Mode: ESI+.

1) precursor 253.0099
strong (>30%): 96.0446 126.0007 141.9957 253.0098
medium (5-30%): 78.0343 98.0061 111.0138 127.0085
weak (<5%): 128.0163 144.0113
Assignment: Dipyrithione, [O-][n+]1ccccc1SSc1cccc[n+]1[O-]; C10H8N2O2S2, [M+H]+. No standard was run. Likely class: Pyridines and derivatives. Elutes at 59 s.
Possible structures for C10H8N2O2S2 [M+H]+ (probability): Dipyrithione, [O-][n+]1ccccc1SSc1cccc[n+]1[O-] 91%; none of these 9%

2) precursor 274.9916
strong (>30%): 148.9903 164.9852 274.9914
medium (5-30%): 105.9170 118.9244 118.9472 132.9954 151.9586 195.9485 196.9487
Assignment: Ion formula C10H8N2NaO2S2+; adduct and structure open. Elutes at 59 s.

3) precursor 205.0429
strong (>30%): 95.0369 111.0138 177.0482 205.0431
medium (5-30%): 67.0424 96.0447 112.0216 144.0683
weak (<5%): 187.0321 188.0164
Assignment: Assigned ions: 188.0164 C10H6NOS+, 187.0321 C10H7N2S+, 177.0482 C9H9N2S+, 112.0216 C5H6NS+, 96.0447 C5H6NO+. C10H9N2OS+; most likely C10H8N2OS as [M+H]+. No structure assigned. Elutes at 60 s.

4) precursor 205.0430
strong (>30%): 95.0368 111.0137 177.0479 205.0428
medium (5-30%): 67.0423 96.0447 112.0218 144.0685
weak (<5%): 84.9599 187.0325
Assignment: C10H9N2OS+; most likely C10H8N2OS as [M+H]+. No structure assigned. Elutes at 62 s.

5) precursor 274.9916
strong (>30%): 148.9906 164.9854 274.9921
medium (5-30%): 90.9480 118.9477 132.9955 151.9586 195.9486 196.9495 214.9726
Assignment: Ion formula C10H8N2NaO2S2+; adduct and structure open. Likely class: Pyridines and derivatives. Elutes at 62 s.

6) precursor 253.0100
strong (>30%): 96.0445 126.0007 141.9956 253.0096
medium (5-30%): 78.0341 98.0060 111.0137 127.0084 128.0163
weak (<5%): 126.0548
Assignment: Level 3: C10H8N2O2S2 | [M+H]+ | Dipyrithione or isomer | [O-][n+]1ccccc1SSc1cccc[n+]1[O-]. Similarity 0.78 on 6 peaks. Elutes at 64 s.

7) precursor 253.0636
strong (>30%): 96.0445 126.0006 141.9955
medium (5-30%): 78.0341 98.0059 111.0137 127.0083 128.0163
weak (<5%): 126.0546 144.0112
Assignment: Best formula C11H12N2O3S as [M+H]+; not identified further. Elutes at 64 s.

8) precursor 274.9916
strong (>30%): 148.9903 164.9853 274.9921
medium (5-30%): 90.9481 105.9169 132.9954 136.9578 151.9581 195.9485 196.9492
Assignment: Ion formula C10H8N2NaO2S2+; adduct and structure open. Elutes at 65 s.

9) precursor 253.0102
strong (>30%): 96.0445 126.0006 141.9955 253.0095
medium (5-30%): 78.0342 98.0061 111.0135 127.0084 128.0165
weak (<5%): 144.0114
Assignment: Peaks explained: 141.9955 C5H4NO2S+, 126.0006 C5H4NOS+, 98.0061 C4H4NS+, 96.0445 C5H6NO+. Dipyrithione, [O-][n+]1ccccc1SSc1cccc[n+]1[O-]; C10H8N2O2S2, [M+H]+. No standard was run. Elutes at 66 s.
Possible structures for C10H8N2O2S2 [M+H]+ (probability): Dipyrithione, [O-][n+]1ccccc1SSc1cccc[n+]1[O-] 91%; none of these 9%

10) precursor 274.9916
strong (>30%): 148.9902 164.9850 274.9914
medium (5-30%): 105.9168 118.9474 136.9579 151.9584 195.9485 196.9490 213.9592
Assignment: Ion formula C10H8N2NaO2S2+; adduct and structure open. Elutes at 67 s.

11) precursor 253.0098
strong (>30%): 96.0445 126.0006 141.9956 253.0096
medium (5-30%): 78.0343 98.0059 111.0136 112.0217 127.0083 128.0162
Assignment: Dipyrithione, [O-][n+]1ccccc1SSc1cccc[n+]1[O-]; C10H8N2O2S2, [M+H]+. No standard was run. Elutes at 69 s.
Possible structures for C10H8N2O2S2 [M+H]+ (probability): Dipyrithione, [O-][n+]1ccccc1SSc1cccc[n+]1[O-] 91%; none of these 9%

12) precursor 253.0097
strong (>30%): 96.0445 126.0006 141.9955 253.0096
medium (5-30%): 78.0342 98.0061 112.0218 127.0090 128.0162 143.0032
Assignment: Main product ions: 126.0006 C5H4NOS+, 96.0445 C5H6NO+. Dipyrithione, [O-][n+]1ccccc1SSc1cccc[n+]1[O-]; C10H8N2O2S2, [M+H]+. No standard was run. Likely class: Pyridines and derivatives. Elutes at 71 s.
Possible structures for C10H8N2O2S2 [M+H]+ (probability): Dipyrithione, [O-][n+]1ccccc1SSc1cccc[n+]1[O-] 90%; none of these 10%

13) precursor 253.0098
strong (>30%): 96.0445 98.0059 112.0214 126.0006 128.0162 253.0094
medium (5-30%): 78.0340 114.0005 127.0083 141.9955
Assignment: C10H9N2O2S2+; most likely C10H8N2O2S2 as [M+H]+. No structure assigned. Likely class: Pyridines and derivatives. Elutes at 74 s.
Possible structures for C10H8N2O2S2 [M+H]+ (probability): Dipyrithione, [O-][n+]1ccccc1SSc1cccc[n+]1[O-] 30%; [O-][n+]1cccc(SSc2cccc[n+]2[O-])c1 8%; 2-[(3-hydroxy-2-pyridinyl)disulfanyl]pyridin-3-ol, Oc1cccnc1SSc1ncccc1O 5%; none of these 57%

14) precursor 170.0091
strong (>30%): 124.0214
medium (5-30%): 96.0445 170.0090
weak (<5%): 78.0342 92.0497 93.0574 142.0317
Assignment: Tentative composition C7H8NS2+. Elutes at 74 s.
Possible structures for C7H7NS2 [M+H]+ (probability): methyl pyridine-2-carbodithioate, CSC(=S)c1ccccn1 8%; c1ccc(C2SCS2)nc1 (in silico) 4%; none of these 88%

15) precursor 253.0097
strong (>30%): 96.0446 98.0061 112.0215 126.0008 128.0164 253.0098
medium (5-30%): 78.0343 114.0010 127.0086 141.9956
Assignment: C10H9N2O2S2+; most likely C10H8N2O2S2 as [M+H]+. No structure assigned. Elutes at 76 s.
Possible structures for C10H8N2O2S2 [M+H]+ (probability): Dipyrithione, [O-][n+]1ccccc1SSc1cccc[n+]1[O-] 30%; [O-][n+]1cccc(SSc2cccc[n+]2[O-])c1 8%; 2-[(3-hydroxy-2-pyridinyl)disulfanyl]pyridin-3-ol, Oc1cccnc1SSc1ncccc1O 5%; none of these 57%

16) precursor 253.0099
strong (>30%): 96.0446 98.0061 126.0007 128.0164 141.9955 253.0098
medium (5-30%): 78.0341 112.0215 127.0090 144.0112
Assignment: Assigned ions: 141.9955 C5H4NO2S+, 128.0164 C5H6NOS+, 126.0007 C5H4NOS+, 112.0215 C5H6NS+, 98.0061 C4H4NS+, 96.0446 C5H6NO+. C10H9N2O2S2+; most likely C10H8N2O2S2 as [M+H]+. No structure assigned. Likely class: Pyridines and derivatives. Elutes at 79 s.
Possible structures for C10H8N2O2S2 [M+H]+ (probability): Dipyrithione, [O-][n+]1ccccc1SSc1cccc[n+]1[O-] 30%; [O-][n+]1cccc(SSc2cccc[n+]2[O-])c1 8%; 2-[(3-hydroxy-2-pyridinyl)disulfanyl]pyridin-3-ol, Oc1cccnc1SSc1ncccc1O 5%; none of these 57%

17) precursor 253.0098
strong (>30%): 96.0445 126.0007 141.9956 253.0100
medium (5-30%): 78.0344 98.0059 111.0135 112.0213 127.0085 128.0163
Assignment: Assigned ions: 141.9956 C5H4NO2S+, 128.0163 C5H6NOS+, 126.0007 C5H4NOS+, 112.0213 C5H6NS+, 98.0059 C4H4NS+, 96.0445 C5H6NO+. C10H9N2O2S2+; most likely C10H8N2O2S2 as [M+H]+. No structure assigned. Elutes at 81 s.
Possible structures for C10H8N2O2S2 [M+H]+ (probability): Dipyrithione, [O-][n+]1ccccc1SSc1cccc[n+]1[O-] 30%; [O-][n+]1cccc(SSc2cccc[n+]2[O-])c1 8%; 2-[(3-hydroxy-2-pyridinyl)disulfanyl]pyridin-3-ol, Oc1cccnc1SSc1ncccc1O 5%; none of these 57%

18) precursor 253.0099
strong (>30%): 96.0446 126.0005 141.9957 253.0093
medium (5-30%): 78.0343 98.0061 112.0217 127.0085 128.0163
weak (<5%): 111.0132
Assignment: Dipyrithione, [O-][n+]1ccccc1SSc1cccc[n+]1[O-]; C10H8N2O2S2, [M+H]+. No standard was run. Likely class: Pyridines and derivatives. Elutes at 84 s.
Possible structures for C10H8N2O2S2 [M+H]+ (probability): Dipyrithione, [O-][n+]1ccccc1SSc1cccc[n+]1[O-] 91%; none of these 9%

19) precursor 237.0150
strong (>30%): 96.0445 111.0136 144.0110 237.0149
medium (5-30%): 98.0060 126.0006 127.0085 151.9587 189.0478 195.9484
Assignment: C10H9N2OS2+; most likely C10H8N2OS2 as [M+H]+. No structure assigned. Elutes at 84 s.

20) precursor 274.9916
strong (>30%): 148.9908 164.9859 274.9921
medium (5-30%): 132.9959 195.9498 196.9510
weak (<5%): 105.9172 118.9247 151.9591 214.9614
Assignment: Ion formula C10H8N2NaO2S2+; adduct and structure open. Elutes at 87 s.

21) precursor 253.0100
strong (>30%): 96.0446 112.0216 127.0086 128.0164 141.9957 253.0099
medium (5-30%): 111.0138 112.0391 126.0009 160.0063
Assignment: Ion formula C10H9N2O2S2+; adduct and structure open. Likely class: Pyridines and derivatives. Elutes at 90 s.

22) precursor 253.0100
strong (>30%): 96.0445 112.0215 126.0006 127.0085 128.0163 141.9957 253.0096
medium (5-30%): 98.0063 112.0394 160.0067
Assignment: Main product ions: 141.9957 C5H4NO2S+, 126.0006 C5H4NOS+, 96.0445 C5H6NO+. Ion formula C10H9N2O2S2+; adduct and structure open. Elutes at 92 s.

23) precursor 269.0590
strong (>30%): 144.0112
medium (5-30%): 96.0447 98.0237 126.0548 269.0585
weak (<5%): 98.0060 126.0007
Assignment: Fragments: 144.0112 C5H6NO2S+, 126.0548 C6H8NO2+, 98.0237 C4H4NO2+, 96.0447 C5H6NO+. C11H13N2O4S+; most likely C11H12N2O4S as [M+H]+. No structure assigned. Elutes at 94 s.

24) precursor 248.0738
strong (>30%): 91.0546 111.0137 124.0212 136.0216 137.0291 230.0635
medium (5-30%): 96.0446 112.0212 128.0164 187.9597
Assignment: C13H14NO2S+; most likely C13H13NO2S as [M+H]+. No structure assigned. Elutes at 94 s.
Possible structures for C13H13NO2S [M+H]+ (probability): 1-oxido-2-(2-phenoxyethylsulfanyl)pyridin-1-ium, [O-][n+]1ccccc1SCCOc1ccccc1 21%; 2-(1-oxidopyridin-1-ium-2-yl)sulfanyl-1-phenylethanol, [O-][n+]1ccccc1SCC(O)c1ccccc1 18%; none of these 61%

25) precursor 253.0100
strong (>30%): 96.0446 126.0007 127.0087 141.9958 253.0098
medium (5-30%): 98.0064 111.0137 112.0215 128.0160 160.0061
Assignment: C10H9N2O2S2+; most likely C10H8N2O2S2 as [M+H]+. No structure assigned. Elutes at 95 s.
Possible structures for C10H8N2O2S2 [M+H]+ (probability): Dipyrithione, [O-][n+]1ccccc1SSc1cccc[n+]1[O-] 30%; [O-][n+]1cccc(SSc2cccc[n+]2[O-])c1 8%; 2-[(3-hydroxy-2-pyridinyl)disulfanyl]pyridin-3-ol, Oc1cccnc1SSc1ncccc1O 5%; none of these 57%

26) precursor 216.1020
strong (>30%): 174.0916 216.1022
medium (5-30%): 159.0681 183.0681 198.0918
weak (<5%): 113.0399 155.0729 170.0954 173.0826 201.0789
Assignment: C13H14NO2+; most likely C13H13NO2 as [M+H]+. No structure assigned. Elutes at 104 s.

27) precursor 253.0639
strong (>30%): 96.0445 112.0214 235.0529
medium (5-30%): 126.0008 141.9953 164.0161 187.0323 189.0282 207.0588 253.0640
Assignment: Main product ions: 235.0529 C11H11N2O2S+, 112.0214 C5H6NS+, 96.0445 C5H6NO+. C11H13N2O3S+; most likely C11H12N2O3S as [M+H]+. No structure assigned. Elutes at 107 s.
Possible structures for C11H12N2O3S [M+H]+ (probability): Cc1sc2nc(CCC(=O)O)[nH]c(=O)c2c1C 25%; none of these 75%

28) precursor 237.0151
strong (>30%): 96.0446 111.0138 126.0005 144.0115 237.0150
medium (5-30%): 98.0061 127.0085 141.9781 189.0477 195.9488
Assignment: Fragment formulas: 189.0477 C10H9N2S+, 141.9781 C5H4NS2+, 126.0005 C5H4NOS+, 98.0061 C4H4NS+, 96.0446 C5H6NO+. C10H9N2OS2+; most likely C10H8N2OS2 as [M+H]+. No structure assigned. Elutes at 119 s.
Possible structures for C10H8N2OS2 [M+H]+ (probability): 1-oxido-2-(pyridin-2-yldisulfanyl)pyridin-1-ium, [O-][n+]1ccccc1SSc1ccccn1 9%; 2-pyridin-2-ylsulfinylsulfanylpyridine, [O-][S+](Sc1ccccn1)c1ccccn1 4%; none of these 87%

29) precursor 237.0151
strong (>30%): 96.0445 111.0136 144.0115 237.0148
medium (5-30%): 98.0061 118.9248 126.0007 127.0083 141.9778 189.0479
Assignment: C10H9N2OS2+; most likely C10H8N2OS2 as [M+H]+. No structure assigned. Elutes at 121 s.
Possible structures for C10H8N2OS2 [M+H]+ (probability): 1-oxido-2-(pyridin-2-yldisulfanyl)pyridin-1-ium, [O-][n+]1ccccc1SSc1ccccn1 9%; 2-pyridin-2-ylsulfinylsulfanylpyridine, [O-][S+](Sc1ccccn1)c1ccccn1 4%; none of these 87%

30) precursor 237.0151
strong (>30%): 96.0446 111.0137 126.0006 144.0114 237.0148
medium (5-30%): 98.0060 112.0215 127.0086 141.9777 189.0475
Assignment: Fragments: 126.0006 C5H4NOS+, 96.0446 C5H6NO+. C10H9N2OS2+; most likely C10H8N2OS2 as [M+H]+. No structure assigned. Elutes at 124 s.
Possible structures for C10H8N2OS2 [M+H]+ (probability): 1-oxido-2-(pyridin-2-yldisulfanyl)pyridin-1-ium, [O-][n+]1ccccc1SSc1ccccn1 9%; 2-pyridin-2-ylsulfinylsulfanylpyridine, [O-][S+](Sc1ccccn1)c1ccccn1 4%; none of these 87%

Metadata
Instrument: LTQ Orbitrap
Study design: A set of pure natural compounds isolated from various plant species by a company, run as standards for MS/MS spectral library building. No experimental comparison is designed.
Preparation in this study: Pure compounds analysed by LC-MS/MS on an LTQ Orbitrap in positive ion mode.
Method: LTQ Orbitrap, positive mode
Material: pure plant-isolated natural compound
Run type: standard
Project: MSMS-Chooser-[PF078-Stds-01]
Tags: Natural produtcs, Plant isolated compounds, Pure compounds
